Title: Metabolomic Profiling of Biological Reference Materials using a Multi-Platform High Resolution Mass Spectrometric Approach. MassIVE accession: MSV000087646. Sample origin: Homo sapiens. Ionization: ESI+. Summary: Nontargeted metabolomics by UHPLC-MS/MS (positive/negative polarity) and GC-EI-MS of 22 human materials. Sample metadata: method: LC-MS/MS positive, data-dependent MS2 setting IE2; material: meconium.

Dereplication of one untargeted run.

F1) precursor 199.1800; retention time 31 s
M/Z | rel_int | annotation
74.096 | 100 | C4H12N+
100.076 | 36 | C5H10NO+
156.997 | 11 | 
199.180 | 90 | precursor
Interpretation: Ion C11H23N2O+, likely [M+H]+ of C11H22N2O; structure open. Likely class: Organic carbonic acids and derivatives. Confidence 0.93.
Possible structures for C11H22N2O [M+H]+ (probability): 3-cyclohexyl-1,1-diethylurea, CCN(CC)C(=O)NC1CCCCC1, p=20%; none of these, p=80%

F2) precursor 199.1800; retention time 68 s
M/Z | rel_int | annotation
74.096 | 100 | C4H12N+
83.085 | 4 | C6H11+
100.076 | 33 | C5H10NO+
199.180 | 85 | precursor
Interpretation: Ion C11H23N2O+, likely [M+H]+ of C11H22N2O; structure open. Likely class: Organic carbonic acids and derivatives. Confidence 0.94.
Possible structures for C11H22N2O [M+H]+ (probability): 3-cyclohexyl-1,1-diethylurea, CCN(CC)C(=O)NC1CCCCC1, p=20%; none of these, p=80%

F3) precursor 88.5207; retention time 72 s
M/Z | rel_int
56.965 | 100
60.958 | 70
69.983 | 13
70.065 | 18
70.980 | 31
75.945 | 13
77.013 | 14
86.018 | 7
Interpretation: Unknown.

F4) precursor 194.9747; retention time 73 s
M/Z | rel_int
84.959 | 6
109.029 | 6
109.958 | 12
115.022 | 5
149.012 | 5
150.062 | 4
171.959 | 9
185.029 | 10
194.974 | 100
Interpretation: Not annotated.

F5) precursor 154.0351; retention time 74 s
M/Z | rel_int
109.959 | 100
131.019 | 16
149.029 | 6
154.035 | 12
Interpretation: Unassigned.

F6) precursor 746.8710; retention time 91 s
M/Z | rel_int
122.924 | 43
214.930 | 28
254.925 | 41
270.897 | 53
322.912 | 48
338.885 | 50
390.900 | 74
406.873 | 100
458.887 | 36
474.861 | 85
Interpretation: No confident match or formula.

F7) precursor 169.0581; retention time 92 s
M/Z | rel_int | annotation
124.037 | 5 | C4H7NNaO2+
151.048 | 100 | C5H8N2NaO2+
152.032 | 51 | C5H7NNaO3+
169.059 | 19 | precursor
Interpretation: C5H10N2O3, seen as [M+Na]+; assigned to Glutamine, NC(=O)CCC(N)C(=O)O. Likely class: Carboxylic acids and derivatives. Confidence 0.94.
Possible structures for C5H10N2O3 [M+Na]+ (probability): Glutamine, NC(=O)CCC(N)C(=O)O, p=94%; none of these, p=6%

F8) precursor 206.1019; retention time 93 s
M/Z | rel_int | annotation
62.060 | 7 | C2H8NO+
74.060 | 13 | C3H8NO+
86.060 | 26 | C4H8NO+
97.028 | 9 | C5H5O2+
116.070 | 7 | C5H10NO2+
128.070 | 10 | C6H10NO2+
158.081 | 13 | C7H12NO3+
170.081 | 7 | C8H12NO3+
188.091 | 40 | C8H14NO4+
206.102 | 100 | precursor
Interpretation: Ion formula C8H16NO5+; adduct and structure open. Likely class: Organooxygen compounds. Confidence 0.99.

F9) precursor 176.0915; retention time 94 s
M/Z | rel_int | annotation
70.029 | 54 | C3H4NO+
71.013 | 22 | C3H3O2+
97.028 | 29 | C5H5O2+
112.039 | 25 | C5H6NO2+
116.070 | 24 | C5H10NO2+
140.034 | 25 | 
140.070 | 23 | C7H10NO2+
158.045 | 31 | 
158.081 | 48 | C7H12NO3+
176.091 | 100 | precursor
Interpretation: Ion formula C7H14NO4+; adduct and structure open. Confidence 0.99.
Possible structures for C7H15NO5 [M+H-H2O]+ (probability): 3-amino-6-[(1R)-1-hydroxyethyl]oxane-2,4,5-triol, CC(O)C1OC(O)C(N)C(O)C1O, p=6%; 5-amino-1,2,3,6-tetrahydroxyheptan-4-one, CC(O)C(N)C(=O)C(O)C(O)CO, p=4%; 3-amino-6-(2-hydroxyethyl)oxane-2,4,5-triol, NC1C(O)OC(CCO)C(O)C1O, p=3%; none of these, p=87%

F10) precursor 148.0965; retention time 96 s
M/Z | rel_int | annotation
84.044 | 100 | C4H6NO+
102.055 | 38 | C4H8NO2+
130.050 | 35 | 
148.096 | 5 | precursor
Interpretation: Ion formula C6H14NO3+; adduct and structure open. Confidence 1.00.

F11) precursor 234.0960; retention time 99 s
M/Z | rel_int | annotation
90.055 | 29 | C3H8NO2+
97.028 | 16 | C5H5O2+
102.055 | 30 | C4H8NO2+
127.039 | 10 | C6H7O3+
144.065 | 15 | C6H10NO3+
170.081 | 12 | C8H12NO3+
172.060 | 12 | C7H10NO4+
188.092 | 33 | C8H14NO4+
216.086 | 91 | C9H14NO5+
234.097 | 100 | precursor
Interpretation: Ion formula C9H16NO6+; adduct and structure open. Confidence 1.00.

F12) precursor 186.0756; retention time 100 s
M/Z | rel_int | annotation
60.045 | 22 | C2H6NO+
96.044 | 19 | C5H6NO+
97.028 | 11 | C5H5O2+
98.060 | 23 | C5H8NO+
126.055 | 52 | C6H8NO2+
127.039 | 10 | C6H7O3+
138.055 | 73 | C7H8NO2+
144.065 | 100 | C6H10NO3+
168.065 | 19 | C8H10NO3+
186.076 | 63 | precursor
Interpretation: Ion formula C8H12NO4+; adduct and structure open. Likely class: Organooxygen compounds. Confidence 1.00.
